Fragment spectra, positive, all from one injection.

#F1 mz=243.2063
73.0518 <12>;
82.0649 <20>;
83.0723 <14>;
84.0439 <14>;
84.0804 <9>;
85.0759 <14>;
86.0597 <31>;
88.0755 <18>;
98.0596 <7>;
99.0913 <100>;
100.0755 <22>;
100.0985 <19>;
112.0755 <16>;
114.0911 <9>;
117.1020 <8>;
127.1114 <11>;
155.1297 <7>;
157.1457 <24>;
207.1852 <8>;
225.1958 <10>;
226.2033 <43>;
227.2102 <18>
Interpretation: Composition C13H27N2O2+; not identified further. This ion alone may not settle the call. RT = 8.7 min.
Peak assignments: m/z 225.1958 C13H25N2O+ loss of H2O; m/z 207.1852 C13H23N2+ loss of 2 H2O; m/z 127.1114 C8H15O+; m/z 117.1020 C5H13N2O+; m/z 114.0911 C6H12NO+; m/z 112.0755 C6H10NO+; m/z 100.0755 C5H10NO+; m/z 99.0913 C5H11N2+; m/z 98.0596 C5H8NO+; m/z 88.0755 C4H10NO+; m/z 86.0597 C4H8NO+; m/z 85.0759 C4H9N2+; m/z 84.0804 C5H10N+; m/z 84.0439 C4H6NO+; m/z 82.0649 C5H8N+

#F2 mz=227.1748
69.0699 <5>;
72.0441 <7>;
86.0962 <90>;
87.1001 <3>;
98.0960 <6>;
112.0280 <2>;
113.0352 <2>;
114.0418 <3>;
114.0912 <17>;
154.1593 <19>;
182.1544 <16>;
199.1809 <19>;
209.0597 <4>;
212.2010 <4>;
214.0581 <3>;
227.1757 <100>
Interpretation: Composition C12H23N2O2+; not identified further. Class: Carboxylic acids and derivatives. RT = 5.8 min.
Peak assignments: m/z 227.1757 C12H23N2O2+ precursor; m/z 199.1809 C11H23N2O+ loss of CO; m/z 182.1544 C11H20NO+ loss of CH3NO; m/z 154.1593 C10H20N+ loss of C2H3NO2; m/z 114.0912 C6H12NO+; m/z 98.0960 C6H12N+; m/z 86.0962 C5H12N+; m/z 72.0441 C3H6NO+; m/z 69.0699 C5H9+

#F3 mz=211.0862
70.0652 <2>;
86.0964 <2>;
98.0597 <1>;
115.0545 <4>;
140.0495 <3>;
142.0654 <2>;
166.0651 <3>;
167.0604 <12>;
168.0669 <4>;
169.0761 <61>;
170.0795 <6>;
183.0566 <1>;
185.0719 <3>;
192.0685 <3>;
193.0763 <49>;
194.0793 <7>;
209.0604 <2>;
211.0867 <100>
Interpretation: C13H10N2O, seen as [M+H]+. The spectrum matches 1-acetyl beta carboline, CC(=O)c1nccc2c1[nH]c1ccccc12 (MSI level 2). Compound class: Alkaloids and derivatives > Harmala alkaloids. RT = 7.5 min.
Peak assignments: m/z 211.0867 C13H11N2O+ precursor; m/z 193.0763 C13H9N2+ loss of H2O; m/z 169.0761 C11H9N2+ loss of C2H2O; m/z 167.0604 C11H7N2+ loss of C2H4O; m/z 166.0651 C12H8N+ loss of CH3NO

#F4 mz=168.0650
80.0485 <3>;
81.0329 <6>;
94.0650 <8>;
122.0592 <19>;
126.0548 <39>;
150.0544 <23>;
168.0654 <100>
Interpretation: Ion C8H10NO3+, likely [M+H]+ of C8H9NO3; structure open. RT = 5.3 min.
Structure candidates for C8H9NO3 [M+H]+, most likely first: 2-acetyl-3-hydroxy-1-methylpyridin-4-one, CC(=O)c1c(O)c(=O)ccn1C, p=6%; Pyridoxal, Cc1ncc(CO)c(C=O)c1O, p=5%; not listed, p=89%
Peak assignments: m/z 168.0654 C8H10NO3+ precursor; m/z 150.0544 C8H8NO2+ loss of H2O; m/z 126.0548 C6H8NO2+ loss of C2H2O; m/z 122.0592 C7H8NO+ loss of CH2O2; m/z 94.0650 C6H8N+ loss of C2H2O3; m/z 81.0329 C5H5O+ loss of C3H5NO2; m/z 80.0485 C5H6N+ loss of C3H4O3

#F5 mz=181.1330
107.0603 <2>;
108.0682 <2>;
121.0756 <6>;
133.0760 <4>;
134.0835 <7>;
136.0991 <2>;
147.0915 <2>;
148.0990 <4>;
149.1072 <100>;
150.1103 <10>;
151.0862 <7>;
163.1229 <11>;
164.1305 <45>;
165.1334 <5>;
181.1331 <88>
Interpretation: Composition C10H17N2O+; not identified further. RT = 5.6 min.
Peak assignments: m/z 181.1331 C10H17N2O+ precursor; m/z 164.1305 C10H16N2+•; m/z 163.1229 C10H15N2+ loss of H2O; m/z 151.0862 C8H11N2O+ loss of C2H6; m/z 149.1072 C9H13N2+ loss of CH4O; m/z 133.0760 C8H9N2+ loss of C2H8O; m/z 121.0756 C7H9N2+ loss of C3H8O

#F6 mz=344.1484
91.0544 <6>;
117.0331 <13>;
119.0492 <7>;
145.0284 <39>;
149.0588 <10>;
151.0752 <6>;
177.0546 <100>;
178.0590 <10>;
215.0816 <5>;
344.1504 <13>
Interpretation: n-feruloyl-3-methoxytyramine, C19H21NO5, [M+H]+, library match (level 2). SMILES COc1cc(C=CC(O)=NCCc2ccc(O)c(OC)c2)ccc1O. (Phenylpropanoids and polyketides / Cinnamic acids and derivatives). RT = 6.5 min.
Peak assignments: m/z 344.1504 C19H22NO5+ precursor; m/z 177.0546 C10H9O3+; m/z 151.0752 C9H11O2+; m/z 149.0588 C9H9O2+; m/z 145.0284 C9H5O2+; m/z 119.0492 C8H7O+; m/z 117.0331 C8H5O+

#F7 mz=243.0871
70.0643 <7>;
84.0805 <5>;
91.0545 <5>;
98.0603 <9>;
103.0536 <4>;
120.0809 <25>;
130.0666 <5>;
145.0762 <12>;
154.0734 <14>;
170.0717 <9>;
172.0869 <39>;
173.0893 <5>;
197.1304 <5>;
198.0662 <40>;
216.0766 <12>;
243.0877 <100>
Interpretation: Tentative: lumichrome (C12H10N4O2, [M+H]+), Cc1cc2nc3[nH]c(=O)[nH]c(=O)c3nc2cc1C, or a close isomer. Compound class: Pteridines and derivatives. RT = 5.2 min.
Peak assignments: m/z 243.0877 C12H11N4O2+ precursor; m/z 216.0766 C11H10N3O2+ loss of HCN; m/z 198.0662 C11H8N3O+ loss of CH3NO; m/z 172.0869 C10H10N3+ loss of C2HNO2; m/z 170.0717 C10H8N3+ loss of C2H3NO2; m/z 145.0762 C9H9N2+ loss of C3H2N2O2; m/z 103.0536 C8H7+; m/z 91.0545 C7H7+

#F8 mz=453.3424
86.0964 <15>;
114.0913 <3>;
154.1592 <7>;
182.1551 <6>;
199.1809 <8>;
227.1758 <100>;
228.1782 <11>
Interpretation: Composition C24H45N4O4+; not identified further. Class: Carboxylic acids and derivatives. RT = 5.8 min.
Peak assignments: m/z 227.1758 C12H23N2O2+; m/z 199.1809 C11H23N2O+; m/z 154.1592 C10H20N+; m/z 86.0964 C5H12N+

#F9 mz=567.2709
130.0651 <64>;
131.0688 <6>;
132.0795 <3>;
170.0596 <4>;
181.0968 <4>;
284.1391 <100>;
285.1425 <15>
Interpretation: Composition C32H35N6O4+; not identified further. Class: Carboxylic acids and derivatives. RT = 5.0 min.
Peak assignments: m/z 284.1391 C16H18N3O2+; m/z 181.0968 C9H13N2O2+; m/z 170.0596 C11H8NO+; m/z 130.0651 C9H8N+

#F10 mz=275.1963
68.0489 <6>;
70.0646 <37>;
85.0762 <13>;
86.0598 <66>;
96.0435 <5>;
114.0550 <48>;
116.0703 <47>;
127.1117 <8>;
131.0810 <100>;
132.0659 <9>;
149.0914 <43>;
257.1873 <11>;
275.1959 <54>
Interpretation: Ion C13H27N2O4+, likely [M+H]+ of C13H26N2O4; structure open. Class: Carboxylic acids and derivatives. RT = 5.9 min.
Structure candidates for C13H26N2O4 [M+H]+, most likely first: CCCCCCCC(=O)N(O)CCCC(N)C(=O)O (in silico), p=13%; not listed, p=87%
Peak assignments: m/z 275.1959 C13H27N2O4+ precursor; m/z 149.0914 C5H13N2O3+; m/z 132.0659 C5H10NO3+; m/z 131.0810 C5H11N2O2+; m/z 127.1117 C8H15O+; m/z 116.0703 C5H10NO2+; m/z 114.0550 C5H8NO2+; m/z 96.0435 C5H6NO+; m/z 86.0598 C4H8NO+; m/z 85.0762 C4H9N2+; m/z 70.0646 C4H8N+; m/z 68.0489 C4H6N+

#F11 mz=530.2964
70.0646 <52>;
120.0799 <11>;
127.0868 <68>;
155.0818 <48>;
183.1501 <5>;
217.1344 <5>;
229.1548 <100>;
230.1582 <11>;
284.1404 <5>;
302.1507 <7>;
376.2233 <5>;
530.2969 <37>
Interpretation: Ion C27H40N5O6+, likely [M+H]+ of C27H39N5O6; structure open. Class: Polypeptides. RT = 5.8 min.
Structure candidates for C27H39N5O6 [M+H]+, most likely first: CCC(C)C(NC(=O)C1CCCN1C(=O)C(Cc1ccccc1)NC(=O)C1CCCN1C(=O)CN)C(=O)O, p=49%; CC(C)CC(NC(=O)C1CCCN1C(=O)C(Cc1ccccc1)NC(=O)C1CCCN1C(=O)CN)C(=O)O, p=21%; not listed, p=30%
Peak assignments: m/z 530.2969 C27H40N5O6+ precursor; m/z 376.2233 C20H30N3O4+; m/z 229.1548 C11H21N2O3+; m/z 155.0818 C7H11N2O2+; m/z 127.0868 C6H11N2O+; m/z 120.0799 C8H10N+; m/z 70.0646 C4H8N+

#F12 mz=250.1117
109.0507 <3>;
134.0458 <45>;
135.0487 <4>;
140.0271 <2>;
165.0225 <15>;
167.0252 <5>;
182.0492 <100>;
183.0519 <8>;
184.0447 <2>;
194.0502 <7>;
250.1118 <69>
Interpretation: Ion C11H16N5S+, likely [M+H]+ of C11H15N5S; structure open. Class: Imidazopyrimidines. RT = 7.2 min.
Structure candidates for C11H15N5S [M+H]+, most likely first: N-(3-methylbut-2-enyl)-2-methylsulfanyl-7H-purin-6-amine, CSc1nc(NCC=C(C)C)c2[nH]cnc2n1, p=34%; not listed, p=66%
Peak assignments: m/z 250.1118 C11H16N5S+ precursor; m/z 194.0502 C7H8N5S+ loss of C4H8; m/z 182.0492 C6H8N5S+ loss of C5H8; m/z 165.0225 C6H5N4S+ loss of C5H11N; m/z 134.0458 C5H4N5+

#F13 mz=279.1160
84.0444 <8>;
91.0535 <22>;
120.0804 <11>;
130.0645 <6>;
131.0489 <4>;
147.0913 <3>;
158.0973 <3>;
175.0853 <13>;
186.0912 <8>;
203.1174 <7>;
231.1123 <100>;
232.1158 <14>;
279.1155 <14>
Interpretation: Ion C14H19N2O2S+, likely [M+H]+ of C14H18N2O2S; structure open. Class: Carboxylic acids and derivatives. RT = 5.3 min.
Structure candidates for C14H18N2O2S [M+H]+, most likely first: 3-benzyl-6-(2-methylsulfanylethyl)piperazine-2,5-dione, CSCCC1NC(=O)C(Cc2ccccc2)NC1=O (in silico), p=21%; not listed, p=79%
Peak assignments: m/z 279.1155 C14H19N2O2S+ precursor; m/z 231.1123 C13H15N2O2+ loss of CH4S; m/z 203.1174 C12H15N2O+ loss of C2H4OS; m/z 186.0912 C12H12NO+ loss of C2H7NOS; m/z 130.0645 C9H8N+; m/z 120.0804 C8H10N+; m/z 91.0535 C7H7+; m/z 84.0444 C4H6NO+

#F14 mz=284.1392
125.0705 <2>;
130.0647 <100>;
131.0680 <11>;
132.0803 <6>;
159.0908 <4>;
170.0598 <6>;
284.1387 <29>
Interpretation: [M+H]+, C16H17N3O2, O=C1NC(Cc2c[nH]c3ccccc23)C(=O)N2CCCC12, cyclo(L-Trp-L-Pro) [level 2]. Belongs to Organic acids and derivatives > Carboxylic acids and derivatives. RT = 4.8 min.
Peak assignments: m/z 284.1387 C16H18N3O2+ precursor; m/z 170.0598 C11H8NO+; m/z 159.0908 C10H11N2+ tryptophan immonium; m/z 132.0803 C9H10N+; m/z 130.0647 C9H8N+ indolylmethyl (quinolinium); m/z 125.0705 C6H9N2O+

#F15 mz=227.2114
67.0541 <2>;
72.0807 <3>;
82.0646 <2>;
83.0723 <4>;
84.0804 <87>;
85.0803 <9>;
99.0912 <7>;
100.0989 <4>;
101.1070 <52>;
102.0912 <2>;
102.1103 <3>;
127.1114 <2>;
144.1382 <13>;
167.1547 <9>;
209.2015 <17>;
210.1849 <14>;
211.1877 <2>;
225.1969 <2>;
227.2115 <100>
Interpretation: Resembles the [M+H]+ spectrum of a known compound (CCCCCCCC(=O)NCCCCCN, m/z 229.2274); the precursor differs by -H2. Formula C13H26N2O, [M+H]+. The formula is firmer than the structure. RT = 8.9 min.
Peak assignments: m/z 227.2115 C13H27N2O+ precursor; m/z 210.1849 C13H24NO+ loss of NH3; m/z 144.1382 C8H18NO+ loss of C5H9N; m/z 127.1114 C8H15O+; m/z 101.1070 C5H13N2+; m/z 84.0804 C5H10N+; m/z 67.0541 C5H7+

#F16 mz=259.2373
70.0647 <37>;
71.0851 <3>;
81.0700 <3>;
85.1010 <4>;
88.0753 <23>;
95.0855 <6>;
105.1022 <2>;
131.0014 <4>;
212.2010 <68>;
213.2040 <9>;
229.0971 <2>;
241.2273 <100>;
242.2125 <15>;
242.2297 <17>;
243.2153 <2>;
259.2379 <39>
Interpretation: Ion C14H31N2O2+, likely [M+H]+ of C14H30N2O2; structure open. RT = 7.2 min.
Peak assignments: m/z 259.2379 C14H31N2O2+ precursor; m/z 241.2273 C14H29N2O+ loss of H2O; m/z 212.2010 C13H26NO+ loss of CH5NO; m/z 95.0855 C7H11+; m/z 88.0753 C4H10NO+; m/z 85.1010 C6H13+; m/z 70.0647 C4H8N+

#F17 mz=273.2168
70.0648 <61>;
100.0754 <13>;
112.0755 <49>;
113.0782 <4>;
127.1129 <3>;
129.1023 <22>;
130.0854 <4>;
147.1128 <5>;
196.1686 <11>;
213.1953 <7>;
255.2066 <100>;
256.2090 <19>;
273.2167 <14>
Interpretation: Ion C14H29N2O3+, likely [M+H]+ of C14H28N2O3; structure open. Class: Carboxylic acids and derivatives. RT = 6.5 min.
Peak assignments: m/z 273.2167 C14H29N2O3+ precursor; m/z 255.2066 C14H27N2O2+ loss of H2O; m/z 213.1953 C12H25N2O+ loss of C2H4O2; m/z 196.1686 C12H22NO+ loss of C2H7NO2; m/z 147.1128 C6H15N2O2+; m/z 129.1023 C6H13N2O+; m/z 112.0755 C6H10NO+; m/z 100.0754 C5H10NO+; m/z 70.0648 C4H8N+

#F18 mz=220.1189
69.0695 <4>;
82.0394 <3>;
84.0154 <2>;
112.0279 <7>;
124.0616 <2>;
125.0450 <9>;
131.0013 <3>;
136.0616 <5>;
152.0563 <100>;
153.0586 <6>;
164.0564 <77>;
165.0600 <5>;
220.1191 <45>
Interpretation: Composition C10H14N5O+; not identified further. RT = 4.8 min.
Peak assignments: m/z 220.1191 C10H14N5O+ precursor; m/z 164.0564 C6H6N5O+ loss of C4H8; m/z 152.0563 C5H6N5O+ loss of C5H8; m/z 136.0616 C5H6N5+ loss of C5H8O; m/z 125.0450 C4H5N4O+ loss of C6H9N

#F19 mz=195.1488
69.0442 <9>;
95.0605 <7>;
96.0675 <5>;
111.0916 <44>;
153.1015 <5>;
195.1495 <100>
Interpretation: Composition C11H19N2O+; not identified further. RT = 5.2 min.
Peak assignments: m/z 195.1495 C11H19N2O+ precursor; m/z 153.1015 C8H13N2O+ loss of C3H6; m/z 111.0916 C6H11N2+ loss of C5H8O; m/z 95.0605 C5H7N2+; m/z 69.0442 C3H5N2+

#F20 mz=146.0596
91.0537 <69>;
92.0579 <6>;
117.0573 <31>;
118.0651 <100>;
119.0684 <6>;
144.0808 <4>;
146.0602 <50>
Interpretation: Composition C9H8NO+; not identified further. RT = 4.6 min.
Peak assignments: m/z 146.0602 C9H8NO+ precursor; m/z 118.0651 C8H8N+ loss of CO; m/z 117.0573 C8H7N+•; m/z 91.0537 C7H7+ loss of C2HNO

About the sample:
Species: Burkholderia
Mass spectrometer: impact
Preparation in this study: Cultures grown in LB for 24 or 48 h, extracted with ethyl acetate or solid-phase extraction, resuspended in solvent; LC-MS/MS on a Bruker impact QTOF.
Medium: LB
Extract: ethyl acetate
Strain: Burkholderia cenocepacia K56-2
Project: Burkholderia trimethoprim LB
MassIVE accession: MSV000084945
